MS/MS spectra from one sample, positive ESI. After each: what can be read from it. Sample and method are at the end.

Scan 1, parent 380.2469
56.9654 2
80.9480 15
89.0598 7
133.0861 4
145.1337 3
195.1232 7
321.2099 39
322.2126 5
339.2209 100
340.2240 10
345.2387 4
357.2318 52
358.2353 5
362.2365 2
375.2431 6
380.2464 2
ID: Unassigned. RT 6.8 min.

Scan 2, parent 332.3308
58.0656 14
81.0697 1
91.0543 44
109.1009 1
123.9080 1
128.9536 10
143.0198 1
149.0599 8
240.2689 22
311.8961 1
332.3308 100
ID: [M]+ of C23H42N: Benzyl-dimethyl-tetradecylammonium, CCCCCCCCCCCCCC[N+](C)(C)Cc1ccccc1, or an isomer much like it. Likely class: Benzene and substituted derivatives. RT 7.3 min.
Fragment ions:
m/z 332.3308 C23H42N+ precursor
m/z 240.2689 C16H34N+ (loss of C7H8)
m/z 91.0543 C7H7+
m/z 58.0656 C3H8N+
Structure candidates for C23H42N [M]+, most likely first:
Benzyl-dimethyl-tetradecylammonium, CCCCCCCCCCCCCC[N+](C)(C)Cc1ccccc1: 0.93
not listed: 0.07

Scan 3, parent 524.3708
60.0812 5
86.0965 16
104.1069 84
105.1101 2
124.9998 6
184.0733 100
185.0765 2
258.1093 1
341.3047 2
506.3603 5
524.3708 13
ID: [M+H]+ of LPC 18:0, C26H54NO7P (rule-based lipid annotation). RT 6.9 min.
Fragment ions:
m/z 524.3708 C26H55NO7P+ precursor
m/z 506.3603 C26H53NO6P+ (loss of H2O)
m/z 184.0733 C5H15NO4P+
m/z 124.9998 C2H6O4P+
m/z 104.1069 C5H14NO+
m/z 86.0965 C5H12N+
m/z 60.0812 C3H10N+

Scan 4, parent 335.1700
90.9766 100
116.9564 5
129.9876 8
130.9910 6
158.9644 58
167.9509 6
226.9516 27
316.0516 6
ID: Unassigned. RT 7.7 min.

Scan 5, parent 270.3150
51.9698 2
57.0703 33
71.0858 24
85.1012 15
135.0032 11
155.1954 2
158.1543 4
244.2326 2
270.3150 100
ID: Ion formula C18H40N+; adduct and structure open. Likely class: Organonitrogen compounds. RT 7.0 min.
Fragment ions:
m/z 270.3150 C18H40N+ precursor
m/z 85.1012 C6H13+ (loss of C12H27N)
m/z 71.0858 C5H11+ (loss of C13H29N)
m/z 57.0703 C4H9+

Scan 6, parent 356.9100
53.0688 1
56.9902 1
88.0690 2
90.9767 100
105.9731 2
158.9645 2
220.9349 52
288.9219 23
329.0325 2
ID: Unassigned. RT 7.5 min.

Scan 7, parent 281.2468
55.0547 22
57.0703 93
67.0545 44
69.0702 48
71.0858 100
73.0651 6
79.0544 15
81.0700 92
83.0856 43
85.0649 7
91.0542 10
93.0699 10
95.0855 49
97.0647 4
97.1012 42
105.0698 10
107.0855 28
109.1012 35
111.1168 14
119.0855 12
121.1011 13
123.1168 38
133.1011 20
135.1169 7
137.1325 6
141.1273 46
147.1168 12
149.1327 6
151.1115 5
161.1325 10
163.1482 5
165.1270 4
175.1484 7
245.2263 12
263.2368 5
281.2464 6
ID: Ion formula C18H33O2+; adduct and structure open. Likely class: Fatty Acyls. RT 7.0 min.
Fragment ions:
m/z 281.2464 C18H33O2+ precursor
m/z 263.2368 C18H31O+ (loss of H2O)
m/z 245.2263 C18H29+ (loss of 2 H2O)
m/z 163.1482 C12H19+ (loss of C6H14O2)
m/z 151.1115 C10H15O+ (loss of C8H18O)
m/z 149.1327 C11H17+ (loss of C7H16O2)
m/z 147.1168 C11H15+ (loss of C7H18O2)
m/z 141.1273 C9H17O+ (loss of C9H16O)
m/z 137.1325 C10H17+ (loss of C8H16O2)
m/z 135.1169 C10H15+ (loss of C8H18O2)
m/z 133.1011 C10H13+ (loss of C8H20O2)
m/z 123.1168 C9H15+ (loss of C9H18O2)
m/z 121.1011 C9H13+ (loss of C9H20O2)
m/z 119.0855 C9H11+ (loss of C9H22O2)
m/z 111.1168 C8H15+ (loss of C10H18O2)
m/z 109.1012 C8H13+ (loss of C10H20O2)
m/z 107.0855 C8H11+ (loss of C10H22O2)
m/z 105.0698 C8H9+ (loss of C10H24O2)
m/z 97.1012 C7H13+ (loss of C11H20O2)
m/z 97.0647 C6H9O+ (loss of C12H24O)
m/z 95.0855 C7H11+ (loss of C11H22O2)
m/z 93.0699 C7H9+ (loss of C11H24O2)
m/z 91.0542 C7H7+ (loss of C11H26O2)
m/z 85.0649 C5H9O+ (loss of C13H24O)
m/z 83.0856 C6H11+ (loss of C12H22O2)
m/z 81.0700 C6H9+
m/z 79.0544 C6H7+
m/z 73.0651 C4H9O+
m/z 71.0858 C5H11+
m/z 69.0702 C5H9+
m/z 67.0545 C5H7+
m/z 57.0703 C4H9+
m/z 55.0547 C4H7+

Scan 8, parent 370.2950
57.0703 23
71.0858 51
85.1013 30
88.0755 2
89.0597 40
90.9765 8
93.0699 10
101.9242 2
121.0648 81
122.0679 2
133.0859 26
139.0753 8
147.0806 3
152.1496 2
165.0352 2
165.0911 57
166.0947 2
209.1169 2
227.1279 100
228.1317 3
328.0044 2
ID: Likely formula C21H36O4 ([M+NH4]+, ion C21H40NO4+). Likely class: Phenol ethers. RT 6.8 min.
Fragment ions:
m/z 227.1279 C12H19O4+ (loss of C9H21N)
m/z 165.0911 C10H13O2+
m/z 139.0753 C8H11O2+
m/z 121.0648 C8H9O+
m/z 93.0699 C7H9+
m/z 85.1013 C6H13+
m/z 71.0858 C5H11+
m/z 57.0703 C4H9+
Structure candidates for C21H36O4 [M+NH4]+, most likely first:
CCCCCCC(C)(C)c1ccc(OCCOCCOCCO)cc1: 0.30
not listed: 0.70

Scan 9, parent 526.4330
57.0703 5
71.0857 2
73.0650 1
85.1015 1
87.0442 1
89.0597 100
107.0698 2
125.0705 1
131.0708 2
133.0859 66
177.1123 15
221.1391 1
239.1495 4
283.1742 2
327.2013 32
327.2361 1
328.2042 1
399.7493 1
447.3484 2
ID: Likely formula C27H56O8 ([M+NH4]+, ion C27H60NO8+). Likely class: Organooxygen compounds. RT 7.2 min.
Fragment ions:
m/z 327.2013 C14H31O8+ (loss of C13H29N)
m/z 239.1495 C10H23O6+
m/z 57.0703 C4H9+
Structure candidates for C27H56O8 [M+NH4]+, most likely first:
CCCCCCCCCCCCCOCCOCCOCCOCCOCCOCCOCCO: 0.19
CCCCCCCCCCCC(C)OCCOCCOCCOCCOCCOCCOCCO (in silico): 0.10
not listed: 0.71

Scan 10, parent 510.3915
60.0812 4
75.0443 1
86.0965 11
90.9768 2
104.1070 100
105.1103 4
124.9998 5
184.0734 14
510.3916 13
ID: Lipid LPC O-18:0 (C26H56NO6P, [M+H]+), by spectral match. (ether lysophosphatidylcholine). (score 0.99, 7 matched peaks). RT 7.1 min.
Fragment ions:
m/z 510.3916 C26H57NO6P+ precursor
m/z 184.0734 C5H15NO4P+
m/z 124.9998 C2H6O4P+
m/z 104.1070 C5H14NO+
m/z 86.0965 C5H12N+
m/z 75.0443 C3H7O2+
m/z 60.0812 C3H10N+

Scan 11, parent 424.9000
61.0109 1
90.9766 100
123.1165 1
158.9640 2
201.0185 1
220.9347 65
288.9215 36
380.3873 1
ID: No confident match or formula. RT 7.2 min.

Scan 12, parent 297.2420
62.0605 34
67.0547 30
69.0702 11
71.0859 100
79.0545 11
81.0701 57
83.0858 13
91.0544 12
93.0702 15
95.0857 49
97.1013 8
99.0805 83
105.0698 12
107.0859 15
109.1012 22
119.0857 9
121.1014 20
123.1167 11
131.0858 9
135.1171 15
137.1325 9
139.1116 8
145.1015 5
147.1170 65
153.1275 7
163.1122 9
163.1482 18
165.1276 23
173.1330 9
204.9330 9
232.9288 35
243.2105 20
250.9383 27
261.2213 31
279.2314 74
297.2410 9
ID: Ion formula C18H33O3+; adduct and structure open. RT 6.6 min.
Fragment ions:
m/z 297.2410 C18H33O3+ precursor
m/z 279.2314 C18H31O2+ (loss of H2O)
m/z 261.2213 C18H29O+ (loss of 2 H2O)
m/z 243.2105 C18H27+ (loss of 3 H2O)
m/z 165.1276 C11H17O+ (loss of C7H16O2)
m/z 163.1482 C12H19+ (loss of C6H14O3)
m/z 163.1122 C11H15O+ (loss of C7H18O2)
m/z 153.1275 C10H17O+ (loss of C8H16O2)
m/z 147.1170 C11H15+ (loss of C7H18O3)
m/z 145.1015 C11H13+ (loss of C7H20O3)
m/z 139.1116 C9H15O+ (loss of C9H18O2)
m/z 137.1325 C10H17+ (loss of C8H16O3)
m/z 135.1171 C10H15+ (loss of C8H18O3)
m/z 131.0858 C10H11+ (loss of C8H22O3)
m/z 123.1167 C9H15+ (loss of C9H18O3)
m/z 121.1014 C9H13+ (loss of C9H20O3)
m/z 119.0857 C9H11+ (loss of C9H22O3)
m/z 109.1012 C8H13+ (loss of C10H20O3)
m/z 107.0859 C8H11+ (loss of C10H22O3)
m/z 105.0698 C8H9+ (loss of C10H24O3)
m/z 99.0805 C6H11O+ (loss of C12H22O2)
m/z 97.1013 C7H13+
m/z 95.0857 C7H11+
m/z 93.0702 C7H9+
m/z 91.0544 C7H7+
m/z 83.0858 C6H11+
m/z 81.0701 C6H9+
m/z 79.0545 C6H7+
m/z 71.0859 C5H11+
m/z 69.0702 C5H9+
m/z 67.0547 C5H7+

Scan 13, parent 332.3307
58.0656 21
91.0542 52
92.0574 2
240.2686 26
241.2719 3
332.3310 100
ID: [M]+ of C23H42N: Benzyl-dimethyl-tetradecylammonium, CCCCCCCCCCCCCC[N+](C)(C)Cc1ccccc1, or an isomer much like it. Likely class: Benzene and substituted derivatives. RT 6.7 min.
Fragment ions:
m/z 332.3310 C23H42N+ precursor
m/z 240.2686 C16H34N+ (loss of C7H8)
m/z 91.0542 C7H7+
m/z 58.0656 C3H8N+
Structure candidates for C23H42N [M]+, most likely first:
Benzyl-dimethyl-tetradecylammonium, CCCCCCCCCCCCCC[N+](C)(C)Cc1ccccc1: 0.97
not listed: 0.03

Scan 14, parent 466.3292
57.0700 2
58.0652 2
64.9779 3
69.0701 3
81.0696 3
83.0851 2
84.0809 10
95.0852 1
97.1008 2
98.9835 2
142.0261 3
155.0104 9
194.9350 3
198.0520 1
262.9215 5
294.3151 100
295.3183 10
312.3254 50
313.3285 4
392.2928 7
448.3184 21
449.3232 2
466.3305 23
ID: Likely formula C23H48NO6P ([M+H]+, ion C23H49NO6P+). Likely class: Glycerophospholipids. RT 7.0 min.
Fragment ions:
m/z 466.3305 C23H49NO6P+ precursor
m/z 448.3184 C23H47NO5P+ (loss of H2O)
m/z 392.2928 C20H43NO4P+ (loss of C3H6O2)
m/z 312.3254 C20H42NO+ (loss of C3H7O5P)
m/z 294.3151 C20H40N+ (loss of C3H9O6P)
m/z 155.0104 C3H8O5P+
m/z 84.0809 C5H10N+

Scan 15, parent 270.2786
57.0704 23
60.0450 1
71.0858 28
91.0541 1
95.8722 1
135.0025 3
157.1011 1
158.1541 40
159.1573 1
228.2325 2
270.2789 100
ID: Likely formula C17H35NO ([M+H]+, ion C17H36NO+). RT 7.6 min.
Fragment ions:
m/z 270.2789 C17H36NO+ precursor
m/z 228.2325 C14H30NO+ (loss of C3H6)
m/z 158.1541 C9H20NO+ (loss of C8H16)
m/z 71.0858 C5H11+ (loss of C12H25NO)
m/z 57.0704 C4H9+
Structure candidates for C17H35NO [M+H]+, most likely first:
N,N-bis(2-ethylhexyl)formamide, CCCCC(CC)CN(C=O)CC(CC)CCCC: 0.28
N,N-dioctylformamide, CCCCCCCCN(C=O)CCCCCCCC: 0.06
N-octylnonanamide, CCCCCCCCNC(=O)CCCCCCCC: 0.04
not listed: 0.62

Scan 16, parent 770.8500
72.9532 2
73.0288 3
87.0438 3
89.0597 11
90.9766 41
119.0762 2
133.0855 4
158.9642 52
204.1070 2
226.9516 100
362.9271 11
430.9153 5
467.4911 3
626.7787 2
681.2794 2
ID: Unknown. RT 7.5 min.

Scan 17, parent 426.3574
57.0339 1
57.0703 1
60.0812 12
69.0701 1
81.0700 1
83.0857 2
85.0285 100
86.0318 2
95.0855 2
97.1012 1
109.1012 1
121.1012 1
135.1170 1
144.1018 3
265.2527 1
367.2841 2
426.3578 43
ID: Ion formula C25H48NO4+; adduct and structure open. Likely class: Fatty Acyls. RT 6.7 min.
Fragment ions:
m/z 426.3578 C25H48NO4+ precursor
m/z 85.0285 C4H5O2+
m/z 60.0812 C3H10N+

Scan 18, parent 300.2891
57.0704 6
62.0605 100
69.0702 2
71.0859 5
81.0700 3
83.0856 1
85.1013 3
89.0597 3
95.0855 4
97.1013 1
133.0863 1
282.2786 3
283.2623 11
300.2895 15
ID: C18H37NO2, seen as [M+H]+. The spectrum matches Palmitoylethanolamide, C(CCCCCCCCCC)CCCCC(=O)NCCO (MSI level 2). Shorthand NAE 16:0. Branching and double-bond position are not determined by this spectrum. (Carboximidic acids and derivatives). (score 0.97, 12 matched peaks). RT 7.2 min.
Fragment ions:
m/z 300.2895 C18H38NO2+ precursor
m/z 283.2623 C18H35O2+ (loss of NH3)
m/z 282.2786 C18H36NO+ (loss of H2O)
m/z 97.1013 C7H13+
m/z 95.0855 C7H11+
m/z 85.1013 C6H13+
m/z 83.0856 C6H11+
m/z 81.0700 C6H9+
m/z 71.0859 C5H11+
m/z 69.0702 C5H9+
m/z 62.0605 C2H8NO+
m/z 57.0704 C4H9+

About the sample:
Instrument: Q Exactive
Study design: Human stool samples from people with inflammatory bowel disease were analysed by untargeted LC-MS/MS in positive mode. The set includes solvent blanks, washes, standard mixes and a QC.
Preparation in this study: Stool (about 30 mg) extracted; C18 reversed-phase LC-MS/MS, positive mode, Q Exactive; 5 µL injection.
This injection: run type: pooled QC; method: C18 reversed-phase, positive mode, Q Exactive
Title: SEED - Hyperbaric
Keywords: stool
Accession: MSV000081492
